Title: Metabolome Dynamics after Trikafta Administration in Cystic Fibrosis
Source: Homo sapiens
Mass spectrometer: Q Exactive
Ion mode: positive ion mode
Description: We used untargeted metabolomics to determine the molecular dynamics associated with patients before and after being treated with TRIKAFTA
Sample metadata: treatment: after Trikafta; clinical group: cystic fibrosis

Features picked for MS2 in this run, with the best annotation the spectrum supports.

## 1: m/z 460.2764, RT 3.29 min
69.070 <6%> (C5H9+)
70.065 <5%> (C4H8N+)
84.044 <3%>
86.096 <100%> (C5H12N+)
87.055 <10%> (C3H7N2O+)
120.066 <4%>
130.050 <9%> (C5H8NO3+)
136.039 <3%>
154.050 <3%>
199.180 <14%> (C11H23N2O+)
200.055 <3%>
216.098 <14%> (C8H14N3O4+)
217.082 <12%> (C8H13N2O5+)
227.175 <8%> (C12H23N2O2+)
234.108 <22%> (C8H16N3O5+)
341.218 <5%> (C16H29N4O4+)
ID: C20H38N5O7+; most likely C20H37N5O7 as [M+H]+. No structure assigned.

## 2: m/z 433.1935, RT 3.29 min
69.070 <4%> (C5H9+)
70.029 <8%> (C3H4NO+)
70.065 <25%> (C4H8N+)
72.081 <24%> (C4H10N+)
74.060 <3%>
84.045 <5%> (C4H6NO+)
84.081 <8%> (C5H10N+)
86.096 <64%> (C5H12N+)
87.055 <3%>
88.039 <45%> (C3H6NO2+)
96.044 <6%> (C5H6NO+)
98.024 <9%> (C4H4NO2+)
99.055 <21%> (C4H7N2O+)
110.024 <5%> (C5H4NO2+)
110.071 <3%>
114.055 <13%> (C5H8NO2+)
124.039 <7%> (C6H6NO2+)
129.102 <5%> (C6H13N2O+)
132.102 <31%> (C6H14NO2+)
136.076 <5%> (C8H10NO+)
141.066 <22%> (C6H9N2O2+)
141.102 <9%> (C7H13N2O+)
142.050 <5%> (C6H8NO3+)
159.076 <100%> (C6H11N2O3+)
166.086 <10%> (C9H12NO2+)
183.113 <4%> (C9H15N2O2+)
187.071 <66%> (C7H11N2O4+)
187.107 <8%> (C8H15N2O3+)
201.123 <20%> (C9H17N2O3+)
212.089 <6%>
229.119 <12%> (C10H17N2O4+)
230.114 <9%> (C9H16N3O4+)
247.129 <79%> (C10H19N2O5+)
284.087 <4%>
302.098 <55%> (C11H16N3O7+)
ID: C17H29N4O9+; most likely C17H28N4O9 as [M+H]+. No structure assigned.

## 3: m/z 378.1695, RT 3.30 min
55.054 <8%> (C4H7+)
56.050 <5%> (C3H6N+)
70.065 <46%> (C4H8N+)
72.081 <100%> (C4H10N+)
84.044 <15%> (C4H6NO+)
102.055 <16%> (C4H8NO2+)
104.053 <7%> (C4H10NS+)
133.032 <4%> (C5H9O2S+)
150.058 <15%> (C5H12NO2S+)
167.081 <8%> (C8H11N2O2+)
169.133 <15%> (C9H17N2O+)
197.128 <11%> (C10H17N2O2+)
201.123 <29%> (C9H17N2O3+)
213.087 <7%> (C9H13N2O4+)
229.118 <39%> (C10H17N2O4+)
261.090 <11%> (C10H17N2O4S+)
279.101 <4%> (C10H19N2O5S+)
ID: C15H28N3O6S+; most likely C15H27N3O6S as [M+H]+. No structure assigned.
Structure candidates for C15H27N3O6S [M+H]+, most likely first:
  Val-Glu-Met, CSCCC(NC(=O)C(CCC(=O)O)NC(=O)C(N)C(C)C)C(=O)O: 50%
  something else: 50%

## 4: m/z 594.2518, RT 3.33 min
70.029 <14%> (C3H4NO+)
70.065 <26%> (C4H8N+)
84.044 <76%> (C4H6NO+)
84.081 <13%> (C5H10N+)
86.096 <8%> (C5H12N+)
87.055 <85%> (C3H7N2O+)
98.024 <36%> (C4H4NO2+)
101.071 <14%> (C4H9N2O+)
102.055 <19%> (C4H8NO2+)
115.050 <40%> (C4H7N2O2+)
120.081 <47%> (C8H10N+)
129.102 <9%> (C6H13N2O+)
132.077 <71%> (C4H10N3O2+)
136.039 <9%> (C7H6NO2+)
139.050 <9%> (C6H7N2O2+)
141.066 <8%> (C6H9N2O2+)
166.086 <17%> (C9H12NO2+)
168.076 <7%> (C7H10N3O2+)
178.061 <8%> (C8H8N3O2+)
181.061 <14%> (C8H9N2O3+)
184.072 <8%> (C7H10N3O3+)
187.071 <8%> (C7H11N2O4+)
196.072 <8%> (C8H10N3O3+)
209.056 <26%> (C9H9N2O4+)
224.066 <11%> (C9H10N3O4+)
226.082 <45%> (C9H12N3O4+)
237.098 <7%> (C10H13N4O3+)
243.108 <100%>
266.077 <10%> (C11H12N3O5+)
283.103 <9%>
300.130 <20%>
395.120 <9%> (C16H19N4O8+)
401.176 <7%>
412.146 <16%> (C16H22N5O8+)
429.172 <44%> (C16H25N6O8+)
594.251 <19%> (C25H36N7O10+ (precursor))
ID: C25H36N7O10+; most likely C25H35N7O10 as [M+H]+. No structure assigned.
Structure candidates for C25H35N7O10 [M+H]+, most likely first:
  NC(=O)CCC(NC(=O)C(N)CC(N)=O)C(=O)NCC(=O)NC(CCC(=O)O)C(=O)NC(Cc1ccccc1)C(=O)O (in silico): 18%
  something else: 82%

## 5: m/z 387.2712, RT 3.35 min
55.054 <6%> (C4H7+)
56.050 <3%>
60.056 <6%>
70.065 <83%> (C4H8N+)
72.081 <60%> (C4H10N+)
84.081 <3%>
86.096 <21%> (C5H12N+)
95.060 <4%> (C5H7N2+)
110.071 <5%> (C5H8N3+)
112.087 <8%> (C5H10N3+)
113.071 <3%>
115.087 <7%> (C5H11N2O+)
116.071 <6%> (C5H10NO2+)
142.097 <5%> (C6H12N3O+)
157.097 <5%> (C7H13N2O2+)
158.092 <7%> (C6H12N3O2+)
167.081 <3%>
173.129 <4%> (C8H17N2O2+)
175.119 <19%> (C6H15N4O2+)
185.091 <3%>
239.150 <13%> (C11H19N4O2+)
256.176 <4%> (C11H22N5O2+)
257.160 <4%> (C11H21N4O3+)
271.176 <8%> (C12H23N4O3+)
274.187 <39%> (C11H24N5O3+)
280.166 <3%>
387.270 <100%> (C17H35N6O4+ (precursor))
ID: C17H35N6O4+; most likely C17H34N6O4 as [M+H]+. No structure assigned. Likely class: Polypeptides.
